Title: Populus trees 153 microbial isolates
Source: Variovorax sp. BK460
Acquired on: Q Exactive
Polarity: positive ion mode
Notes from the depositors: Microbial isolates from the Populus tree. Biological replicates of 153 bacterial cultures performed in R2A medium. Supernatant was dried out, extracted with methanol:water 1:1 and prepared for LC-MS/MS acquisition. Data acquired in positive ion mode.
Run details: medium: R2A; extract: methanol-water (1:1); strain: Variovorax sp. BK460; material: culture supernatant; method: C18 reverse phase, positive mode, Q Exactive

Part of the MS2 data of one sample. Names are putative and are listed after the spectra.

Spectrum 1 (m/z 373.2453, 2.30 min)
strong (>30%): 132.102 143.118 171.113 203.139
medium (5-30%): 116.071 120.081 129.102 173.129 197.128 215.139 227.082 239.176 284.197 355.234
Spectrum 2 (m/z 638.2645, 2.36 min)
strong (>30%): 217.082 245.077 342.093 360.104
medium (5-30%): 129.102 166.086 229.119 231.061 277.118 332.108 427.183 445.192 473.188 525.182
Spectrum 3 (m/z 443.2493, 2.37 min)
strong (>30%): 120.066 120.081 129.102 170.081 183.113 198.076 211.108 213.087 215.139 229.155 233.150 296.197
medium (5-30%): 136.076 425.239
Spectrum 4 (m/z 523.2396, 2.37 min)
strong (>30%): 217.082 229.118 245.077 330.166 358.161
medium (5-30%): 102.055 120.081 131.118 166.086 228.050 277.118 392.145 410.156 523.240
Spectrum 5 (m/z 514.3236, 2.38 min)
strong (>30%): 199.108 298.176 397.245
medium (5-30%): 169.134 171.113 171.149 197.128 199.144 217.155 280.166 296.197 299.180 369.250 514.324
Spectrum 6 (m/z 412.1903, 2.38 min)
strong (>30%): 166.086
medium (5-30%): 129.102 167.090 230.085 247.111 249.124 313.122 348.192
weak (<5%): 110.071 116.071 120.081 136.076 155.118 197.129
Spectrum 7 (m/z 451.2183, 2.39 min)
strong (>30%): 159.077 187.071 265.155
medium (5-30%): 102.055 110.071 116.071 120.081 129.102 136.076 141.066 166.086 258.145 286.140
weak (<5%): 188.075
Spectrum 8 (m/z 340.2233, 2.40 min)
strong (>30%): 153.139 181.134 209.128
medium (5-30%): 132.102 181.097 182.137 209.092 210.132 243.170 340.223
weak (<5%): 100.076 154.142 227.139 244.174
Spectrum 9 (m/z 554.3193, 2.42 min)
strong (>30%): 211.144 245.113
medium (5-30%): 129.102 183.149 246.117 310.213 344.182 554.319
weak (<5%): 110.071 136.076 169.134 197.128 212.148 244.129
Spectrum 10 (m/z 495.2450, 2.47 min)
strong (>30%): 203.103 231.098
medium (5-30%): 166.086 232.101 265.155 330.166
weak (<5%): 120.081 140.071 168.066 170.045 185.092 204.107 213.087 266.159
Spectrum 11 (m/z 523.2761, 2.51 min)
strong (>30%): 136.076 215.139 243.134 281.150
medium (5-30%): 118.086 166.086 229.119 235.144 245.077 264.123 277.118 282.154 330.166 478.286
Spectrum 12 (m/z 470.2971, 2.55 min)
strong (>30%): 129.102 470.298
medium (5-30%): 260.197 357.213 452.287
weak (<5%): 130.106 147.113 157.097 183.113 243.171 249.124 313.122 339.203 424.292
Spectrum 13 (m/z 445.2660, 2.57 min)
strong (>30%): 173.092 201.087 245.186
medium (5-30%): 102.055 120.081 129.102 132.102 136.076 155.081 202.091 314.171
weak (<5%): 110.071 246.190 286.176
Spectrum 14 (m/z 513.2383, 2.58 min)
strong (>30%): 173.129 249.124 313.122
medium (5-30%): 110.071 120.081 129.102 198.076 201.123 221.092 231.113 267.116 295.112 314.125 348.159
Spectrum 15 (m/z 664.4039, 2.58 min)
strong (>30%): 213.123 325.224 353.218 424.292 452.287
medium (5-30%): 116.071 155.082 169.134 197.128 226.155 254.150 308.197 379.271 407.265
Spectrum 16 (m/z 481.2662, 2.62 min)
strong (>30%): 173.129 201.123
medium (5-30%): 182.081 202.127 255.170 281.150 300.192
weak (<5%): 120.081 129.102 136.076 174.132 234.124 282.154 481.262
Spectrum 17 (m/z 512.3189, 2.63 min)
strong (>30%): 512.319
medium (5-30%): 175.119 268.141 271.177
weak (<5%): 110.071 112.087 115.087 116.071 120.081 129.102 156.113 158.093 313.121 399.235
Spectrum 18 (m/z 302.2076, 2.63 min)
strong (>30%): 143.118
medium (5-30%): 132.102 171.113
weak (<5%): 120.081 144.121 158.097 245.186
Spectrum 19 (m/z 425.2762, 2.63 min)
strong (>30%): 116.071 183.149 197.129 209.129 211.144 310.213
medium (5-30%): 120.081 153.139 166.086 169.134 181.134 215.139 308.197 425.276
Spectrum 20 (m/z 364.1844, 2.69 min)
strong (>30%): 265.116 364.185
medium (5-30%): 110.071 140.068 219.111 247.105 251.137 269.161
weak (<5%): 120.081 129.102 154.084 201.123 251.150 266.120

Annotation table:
1 (373.2453): C17H33N4O5+; most likely C17H32N4O5 as [M+H]+. No structure assigned.
Annotated peaks: 355.234 C17H31N4O4+ (loss of H2O); 284.197 C14H26N3O3+ (loss of C3H7NO2); 239.176 C13H23N2O2+; 215.139 C10H19N2O3+; 203.139 C9H19N2O3+; 197.128 C10H17N2O2+; 173.129 C8H17N2O2+; 171.113 C8H15N2O2+; 143.118 C7H15N2O+; 132.102 C6H14NO2+; 116.071 C5H10NO2+
2 (638.2645): C28H40N5O12+; most likely C28H39N5O12 as [M+H]+. No structure assigned. Class: Carboxylic acids and derivatives.
Annotated peaks: 525.182 C22H29N4O11+; 473.188 C19H29N4O10+; 445.192 C18H29N4O9+; 427.183 C18H27N4O8+; 360.104 C13H18N3O9+; 342.093 C13H16N3O8+; 332.108 C12H18N3O8+; 277.118 C14H17N2O4+; 245.077 C9H13N2O6+; 231.061 C8H11N2O6+; 229.119 C10H17N2O4+; 217.082 C8H13N2O5+; 166.086 C9H12NO2+
3 (443.2493): C20H35N4O7+; most likely C20H34N4O7 as [M+H]+. No structure assigned.
Annotated peaks: 425.239 C20H33N4O6+ (loss of H2O); 296.197 C15H26N3O3+; 233.150 C10H21N2O4+; 229.155 C11H21N2O3+; 215.139 C10H19N2O3+; 213.087 C9H13N2O4+; 211.108 C10H15N2O3+; 198.076 C9H12NO4+; 183.113 C9H15N2O2+; 170.081 C8H12NO3+; 136.076 C8H10NO+
4 (523.2396): C24H35N4O9+; most likely C24H34N4O9 as [M+H]+. No structure assigned.
Annotated peaks: 523.240 C24H35N4O9+ (precursor); 410.156 C18H24N3O8+; 392.145 C18H22N3O7+; 358.161 C15H24N3O7+; 330.166 C14H24N3O6+; 277.118 C14H17N2O4+; 245.077 C9H13N2O6+; 229.118 C10H17N2O4+; 228.050 C9H10NO6+; 217.082 C8H13N2O5+; 166.086 C9H12NO2+; 131.118 C6H15N2O+; 102.055 C4H8NO2+
5 (514.3236): C24H44N5O7+; most likely C24H43N5O7 as [M+H]+. No structure assigned. Class: Polypeptides.
Possible structures for C24H43N5O7 [M+H]+ (probability): CC(C)C(NC(=O)C(NC(=O)C(NC(=O)C1CCCN1C(=O)C(N)C(C)O)C(C)C)C(C)C)C(=O)O (in silico) 0.11; not listed 0.89
Annotated peaks: 514.324 C24H44N5O7+ (precursor); 397.245 C19H33N4O5+; 369.250 C18H33N4O4+; 298.176 C14H24N3O4+; 296.197 C15H26N3O3+; 280.166 C14H22N3O3+; 217.155 C10H21N2O3+; 199.144 C10H19N2O2+; 199.108 C9H15N2O3+; 197.128 C10H17N2O2+; 171.149 C9H19N2O+; 171.113 C8H15N2O2+; 169.134 C9H17N2O+
6 (412.1903): C19H30N3O5S+; most likely C19H29N3O5S as [M+H]+. No structure assigned. Class: Polypeptides.
Possible structures for C19H29N3O5S [M+H]+ (probability): CC(C)C(N)C(=O)NC(CCS(C)=O)C(=O)NC(Cc1ccccc1)C(=O)O (in silico) 0.10; not listed 0.90
Annotated peaks: 348.192 C18H26N3O4+ (loss of CH4OS); 313.122 C14H21N2O4S+ (loss of C5H9NO); 249.124 C13H17N2O3+; 230.085 C10H16NO3S+; 166.086 C9H12NO2+
7 (451.2183): C21H31N4O7+; most likely C21H30N4O7 as [M+H]+. No structure assigned.
Annotated peaks: 286.140 C12H20N3O5+; 265.155 C14H21N2O3+; 258.145 C11H20N3O4+; 187.071 C7H11N2O4+; 166.086 C9H12NO2+; 159.077 C6H11N2O3+; 141.066 C6H9N2O2+; 136.076 C8H10NO+; 116.071 C5H10NO2+; 110.071 C5H8N3+; 102.055 C4H8NO2+
8 (340.2233): C17H30N3O4+; most likely C17H29N3O4 as [M+H]+. No structure assigned.
Annotated peaks: 340.223 C17H30N3O4+ (precursor); 243.170 C12H23N2O3+ (loss of C5H7NO); 209.128 C11H17N2O2+; 209.092 C10H13N2O3+; 181.134 C10H17N2O+; 181.097 C9H13N2O2+; 153.139 C9H17N2+; 132.102 C6H14NO2+
9 (554.3193): C26H44N5O8+; most likely C26H43N5O8 as [M+H]+. No structure assigned.
Possible structures for C26H43N5O8 [M+H]+ (probability): CC(C)CC(N)C(=O)N1CCCC1C(=O)NC(C(=O)N1CCCC1C(=O)NC(CCC(=O)O)C(=O)O)C(C)C (in silico) 0.09; CCC(C)C(N)C(=O)N1CCCC1C(=O)NC(C(=O)N1CCCC1C(=O)NC(CCC(=O)O)C(=O)O)C(C)C (in silico) 0.03; not listed 0.88
Annotated peaks: 554.319 C26H44N5O8+ (precursor); 344.182 C15H26N3O6+; 310.213 C16H28N3O3+; 245.113 C10H17N2O5+; 211.144 C11H19N2O2+; 197.128 C10H17N2O2+; 183.149 C10H19N2O+
10 (495.2450): C23H35N4O8+; most likely C23H34N4O8 as [M+H]+. No structure assigned.
Possible structures for C23H34N4O8 [M+H]+ (probability): CC(C)C(NC(=O)C(CCC(=O)O)NC(=O)C(N)C(C)O)C(=O)NC(Cc1ccccc1)C(=O)O (in silico) 0.17; not listed 0.83
Annotated peaks: 330.166 C14H24N3O6+; 265.155 C14H21N2O3+; 231.098 C9H15N2O5+; 203.103 C8H15N2O4+; 166.086 C9H12NO2+
11 (523.2761): C25H39N4O8+; most likely C25H38N4O8 as [M+H]+. No structure assigned.
Annotated peaks: 330.166 C14H24N3O6+; 281.150 C14H21N2O4+; 277.118 C14H17N2O4+; 264.123 C14H18NO4+; 245.077 C9H13N2O6+; 243.134 C11H19N2O4+; 235.144 C13H19N2O2+; 229.119 C10H17N2O4+; 215.139 C10H19N2O3+; 166.086 C9H12NO2+; 136.076 C8H10NO+; 118.086 C5H12NO2+
12 (470.2971): Ion formula C22H40N5O6+; adduct and structure open.
Annotated peaks: 470.298 C22H40N5O6+ (precursor); 452.287 C22H38N5O5+ (loss of H2O); 357.213 C16H29N4O5+; 339.203 C16H27N4O4+; 260.197 C12H26N3O3+; 249.124 C13H17N2O3+
13 (445.2660): C20H37N4O7+; most likely C20H36N4O7 as [M+H]+. No structure assigned. Class: Polypeptides.
Annotated peaks: 314.171 C14H24N3O5+; 286.176 C13H24N3O4+; 245.186 C12H25N2O3+; 201.087 C8H13N2O4+; 173.092 C7H13N2O3+; 155.081 C7H11N2O2+; 136.076 C8H10NO+; 132.102 C6H14NO2+; 110.071 C5H8N3+; 102.055 C4H8NO2+
14 (513.2383): C23H37N4O7S+; most likely C23H36N4O7S as [M+H]+. No structure assigned. Class: Carboxylic acids and derivatives.
Annotated peaks: 313.122 C14H21N2O4S+; 295.112 C14H19N2O3S+; 249.124 C13H17N2O3+; 231.113 C13H15N2O2+; 221.092 C11H13N2O3+; 201.123 C9H17N2O3+; 198.076 C9H12NO4+; 173.129 C8H17N2O2+; 110.071 C5H8N3+
15 (664.4039): C32H54N7O8+; most likely C32H53N7O8 as [M+H]+. No structure assigned. Class: Polypeptides.
Annotated peaks: 452.287 C22H38N5O5+; 325.224 C16H29N4O3+; 308.197 C16H26N3O3+; 254.150 C12H20N3O3+; 226.155 C11H20N3O2+; 213.123 C10H17N2O3+; 197.128 C10H17N2O2+; 169.134 C9H17N2O+; 155.082 C7H11N2O2+; 116.071 C5H10NO2+
16 (481.2662): C23H37N4O7+; most likely C23H36N4O7 as [M+H]+. No structure assigned. Class: Polypeptides.
Possible structures for C23H36N4O7 [M+H]+ (probability): CCC(C)C(NC(=O)C(N)CO)C(=O)NC(C(=O)NC(Cc1ccc(O)cc1)C(=O)O)C(C)C (in silico) 0.06; CC(C)CC(NC(=O)C(N)CO)C(=O)NC(C(=O)NC(Cc1ccc(O)cc1)C(=O)O)C(C)C (in silico) 0.04; not listed 0.90
Annotated peaks: 481.262 C23H37N4O7+ (precursor); 300.192 C14H26N3O4+; 281.150 C14H21N2O4+; 255.170 C13H23N2O3+; 234.124 C12H16N3O2+; 201.123 C9H17N2O3+; 182.081 C9H12NO3+; 173.129 C8H17N2O2+
17 (512.3189): C23H42N7O6+; most likely C23H41N7O6 as [M+H]+. No structure assigned. Class: Polypeptides.
Annotated peaks: 512.319 C23H42N7O6+ (precursor); 399.235 C17H31N6O5+; 271.177 C12H23N4O3+; 268.141 C11H18N5O3+; 175.119 C6H15N4O2+; 158.093 C6H12N3O2+; 156.113 C7H14N3O+; 116.071 C5H10NO2+; 115.087 C5H11N2O+; 112.087 C5H10N3+; 110.071 C5H8N3+
18 (302.2076): C14H28N3O4+; most likely C14H27N3O4 as [M+H]+. No structure assigned. Class: Polypeptides.
Possible structures for C14H27N3O4 [M+H]+ (probability): Val-Ala-Ile, CCC(C)C(NC(=O)C(C)NC(=O)C(N)C(C)C)C(=O)O 0.12; Val-Ala-Leu, CC(C)CC(NC(=O)C(C)NC(=O)C(N)C(C)C)C(=O)O 0.09; not listed 0.79
Annotated peaks: 171.113 C8H15N2O2+; 158.097 C11H12N+; 143.118 C7H15N2O+; 132.102 C6H14NO2+
19 (425.2762): C21H37N4O5+; most likely C21H36N4O5 as [M+H]+. No structure assigned.
Annotated peaks: 425.276 C21H37N4O5+ (precursor); 310.213 C16H28N3O3+; 308.197 C16H26N3O3+; 215.139 C10H19N2O3+; 211.144 C11H19N2O2+; 209.129 C11H17N2O2+; 197.129 C10H17N2O2+; 183.149 C10H19N2O+; 181.134 C10H17N2O+; 169.134 C9H17N2O+; 166.086 C9H12NO2+; 153.139 C9H17N2+; 116.071 C5H10NO2+
20 (364.1844): C16H27N3NaO5+; most likely C16H27N3O5 as [M+Na]+. No structure assigned.
Annotated peaks: 364.185 C16H27N3NaO5+ (precursor); 265.116 C11H18N2NaO4+ (loss of C5H9NO); 251.137 C11H20N2NaO3+; 247.105 C11H16N2NaO3+; 219.111 C10H16N2NaO2+; 201.123 C9H17N2O3+; 154.084 C6H13NNaO2+; 140.068 C5H11NNaO2+; 110.071 C5H8N3+
